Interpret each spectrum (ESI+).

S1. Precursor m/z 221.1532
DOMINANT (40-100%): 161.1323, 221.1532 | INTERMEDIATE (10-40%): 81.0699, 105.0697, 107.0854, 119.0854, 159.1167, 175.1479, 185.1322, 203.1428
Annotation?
Likely formula C14H20O2 ([M+H]+, ion C14H21O2+). RT = 5.7 min.
Peaks: 221.1532: precursor; 203.1428: C14H19O+ loss of H2O; 185.1322: C14H17+ loss of 2 H2O; 175.1479: C13H19+ loss of CH2O2; 161.1323: C12H17+ loss of C2H4O2; 159.1167: C12H15+ loss of C2H6O2; 119.0854: C9H11+; 107.0854: C8H11+; 105.0697: C8H9+; 81.0699: C6H9+

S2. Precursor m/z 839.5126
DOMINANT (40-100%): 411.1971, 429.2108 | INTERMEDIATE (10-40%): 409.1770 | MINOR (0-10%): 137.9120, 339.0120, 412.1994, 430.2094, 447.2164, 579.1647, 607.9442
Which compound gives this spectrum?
No annotation. RT = 5.8 min

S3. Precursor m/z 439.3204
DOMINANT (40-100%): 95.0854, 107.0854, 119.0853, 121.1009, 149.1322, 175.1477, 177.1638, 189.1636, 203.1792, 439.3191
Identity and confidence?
Level 3: related to the [M+H-H2O]+ ion of 3-Hydroxy-11-ursen-28,13-olide, CC1CCC23CCC4(C)C5(C)CCC6C(C)(C)C(O)CCC6(C)C5C=CC4(OC2=O)C3C1C, with +O -CH2 (+1.9793 Da). That gives C29H43O3+. The scaffold is a hypothesis. RT = 6.3 min.
Peaks: 439.3191: precursor; 203.1792: C15H23+; 189.1636: C14H21+; 177.1638: C13H21+; 175.1477: C13H19+; 149.1322: C11H17+; 121.1009: C9H13+; 119.0853: C9H11+; 107.0854: C8H11+; 95.0854: C7H11+

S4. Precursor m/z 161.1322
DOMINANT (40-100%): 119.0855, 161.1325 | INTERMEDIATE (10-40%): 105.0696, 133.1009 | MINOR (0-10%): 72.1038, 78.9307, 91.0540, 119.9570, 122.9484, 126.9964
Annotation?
The ion is C12H17+. RT = 6.4 min.
Peaks: 161.1325: precursor; 133.1009: C10H13+ loss of C2H4; 119.0855: C9H11+ loss of C3H6; 105.0696: C8H9+ loss of C4H8; 91.0540: C7H7+ loss of C5H10

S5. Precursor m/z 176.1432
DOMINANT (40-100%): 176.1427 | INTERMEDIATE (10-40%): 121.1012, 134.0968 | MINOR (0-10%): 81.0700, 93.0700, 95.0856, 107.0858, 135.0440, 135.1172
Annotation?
The ion is C12H18N+. RT = 6.6 min.
Peaks: 176.1427: precursor; 135.1172: C10H15+ loss of C2H3N; 134.0968: C9H12N+ loss of C3H6; 121.1012: C9H13+ loss of C3H5N; 107.0858: C8H11+ loss of C4H7N; 95.0856: C7H11+ loss of C5H7N; 93.0700: C7H9+ loss of C5H9N; 81.0700: C6H9+ loss of C6H9N

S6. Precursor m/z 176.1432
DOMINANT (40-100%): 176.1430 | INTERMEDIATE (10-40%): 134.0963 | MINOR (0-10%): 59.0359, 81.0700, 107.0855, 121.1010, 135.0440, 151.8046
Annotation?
The ion is C12H18N+. RT = 7.1 min.
Peaks: 176.1430: precursor; 134.0963: C9H12N+ loss of C3H6; 121.1010: C9H13+ loss of C3H5N; 107.0855: C8H11+ loss of C4H7N; 81.0700: C6H9+ loss of C6H9N

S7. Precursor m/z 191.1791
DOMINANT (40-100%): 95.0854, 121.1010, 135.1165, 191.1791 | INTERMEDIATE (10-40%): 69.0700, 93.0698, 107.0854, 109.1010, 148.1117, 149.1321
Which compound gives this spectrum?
The ion is C14H23+. RT = 7.4 min.
Peaks: 191.1791: precursor; 149.1321: C11H17+ loss of C3H6; 135.1165: C10H15+ loss of C4H8; 121.1010: C9H13+ loss of C5H10; 109.1010: C8H13+ loss of C6H10; 107.0854: C8H11+ loss of C6H12; 95.0854: C7H11+ loss of C7H12; 93.0698: C7H9+ loss of C7H14; 69.0700: C5H9+

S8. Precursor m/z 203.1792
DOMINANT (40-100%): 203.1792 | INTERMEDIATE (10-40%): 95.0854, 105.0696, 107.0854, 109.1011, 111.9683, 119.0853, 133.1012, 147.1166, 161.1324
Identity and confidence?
The ion is C15H23+. RT = 7.5 min.
Peaks: 203.1792: precursor; 161.1324: C12H17+ loss of C3H6; 147.1166: C11H15+ loss of C4H8; 133.1012: C10H13+ loss of C5H10; 119.0853: C9H11+ loss of C6H12; 109.1011: C8H13+ loss of C7H10; 107.0854: C8H11+ loss of C7H12; 105.0696: C8H9+ loss of C7H14; 95.0854: C7H11+

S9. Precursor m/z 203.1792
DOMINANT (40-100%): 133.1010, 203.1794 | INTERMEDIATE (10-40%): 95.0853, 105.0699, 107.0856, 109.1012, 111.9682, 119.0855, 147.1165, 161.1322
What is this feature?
The ion is C15H23+. RT = 7.6 min.
Peaks: 203.1794: precursor; 161.1322: C12H17+ loss of C3H6; 147.1165: C11H15+ loss of C4H8; 133.1010: C10H13+ loss of C5H10; 119.0855: C9H11+ loss of C6H12; 109.1012: C8H13+ loss of C7H10; 107.0856: C8H11+ loss of C7H12; 105.0699: C8H9+ loss of C7H14; 95.0853: C7H11+

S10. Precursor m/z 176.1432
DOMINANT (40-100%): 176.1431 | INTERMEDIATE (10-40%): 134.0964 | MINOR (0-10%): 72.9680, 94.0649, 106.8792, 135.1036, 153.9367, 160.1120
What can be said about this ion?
The ion is C12H18N+. RT = 8.6 min.
Peaks: 176.1431: precursor; 160.1120: C11H14N+ loss of CH4; 134.0964: C9H12N+ loss of C3H6; 94.0649: C6H8N+ loss of C6H10

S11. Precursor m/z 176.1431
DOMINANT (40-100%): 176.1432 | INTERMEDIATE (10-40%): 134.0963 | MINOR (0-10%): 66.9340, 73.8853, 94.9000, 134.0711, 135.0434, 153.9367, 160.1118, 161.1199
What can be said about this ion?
The ion is C12H18N+. RT = 8.7 min.
Peaks: 176.1432: precursor; 161.1199: C11H15N+•; 160.1118: C11H14N+ loss of CH4; 134.0963: C9H12N+ loss of C3H6

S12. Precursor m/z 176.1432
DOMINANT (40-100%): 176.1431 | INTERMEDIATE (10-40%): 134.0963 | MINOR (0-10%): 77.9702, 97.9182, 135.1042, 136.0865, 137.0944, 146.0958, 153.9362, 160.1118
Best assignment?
The ion is C12H18N+. RT = 8.9 min.
Peaks: 176.1431: precursor; 160.1118: C11H14N+ loss of CH4; 146.0958: C10H12N+ loss of C2H6; 134.0963: C9H12N+ loss of C3H6

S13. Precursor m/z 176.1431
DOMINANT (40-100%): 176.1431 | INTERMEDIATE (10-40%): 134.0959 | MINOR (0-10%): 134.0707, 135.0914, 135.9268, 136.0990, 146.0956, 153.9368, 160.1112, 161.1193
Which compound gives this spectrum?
The ion is C12H18N+. RT = 9.1 min.
Peaks: 176.1431: precursor; 161.1193: C11H15N+•; 160.1112: C11H14N+ loss of CH4; 146.0956: C10H12N+ loss of C2H6; 134.0959: C9H12N+ loss of C3H6

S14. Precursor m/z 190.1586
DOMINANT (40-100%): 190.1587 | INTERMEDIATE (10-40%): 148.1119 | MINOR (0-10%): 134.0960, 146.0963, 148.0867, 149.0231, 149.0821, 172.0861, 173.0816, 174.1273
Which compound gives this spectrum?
The ion is C13H20N+. RT = 9.2 min.
Peaks: 190.1587: precursor; 174.1273: C12H16N+ loss of CH4; 148.1119: C10H14N+ loss of C3H6; 146.0963: C10H12N+ loss of C3H8; 134.0960: C9H12N+ loss of C4H8

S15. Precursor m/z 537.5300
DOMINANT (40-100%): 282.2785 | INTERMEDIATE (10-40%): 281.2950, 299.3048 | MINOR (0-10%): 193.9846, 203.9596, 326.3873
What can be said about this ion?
Unknown. RT = 10.6 min

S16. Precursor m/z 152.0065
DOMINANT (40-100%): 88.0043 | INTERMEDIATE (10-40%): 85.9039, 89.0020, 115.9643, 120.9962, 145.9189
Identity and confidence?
Not annotated. RT = 11.3 min

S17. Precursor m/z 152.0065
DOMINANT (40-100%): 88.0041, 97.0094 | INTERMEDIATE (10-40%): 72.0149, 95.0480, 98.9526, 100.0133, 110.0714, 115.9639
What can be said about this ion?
Not annotated. RT = 11.7 min

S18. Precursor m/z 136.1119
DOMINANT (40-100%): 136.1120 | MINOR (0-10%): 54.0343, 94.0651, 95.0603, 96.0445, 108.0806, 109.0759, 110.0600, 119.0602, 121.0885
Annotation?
The ion is C9H14N+. RT = 11.7 min.
Peaks: 136.1120: precursor; 121.0885: C8H11N+•; 108.0806: C7H10N+ loss of C2H4; 94.0651: C6H8N+ loss of C3H6; 54.0343: C3H4N+ loss of C6H10

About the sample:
Source: Rattus
MS platform: Q Exactive
Preparation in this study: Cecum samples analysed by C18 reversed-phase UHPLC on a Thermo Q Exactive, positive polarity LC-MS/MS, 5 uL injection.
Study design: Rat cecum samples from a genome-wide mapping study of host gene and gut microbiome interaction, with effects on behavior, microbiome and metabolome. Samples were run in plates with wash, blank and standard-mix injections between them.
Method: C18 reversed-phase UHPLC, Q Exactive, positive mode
Material: cecum
Data set: SEED - Rat Cecum
Repository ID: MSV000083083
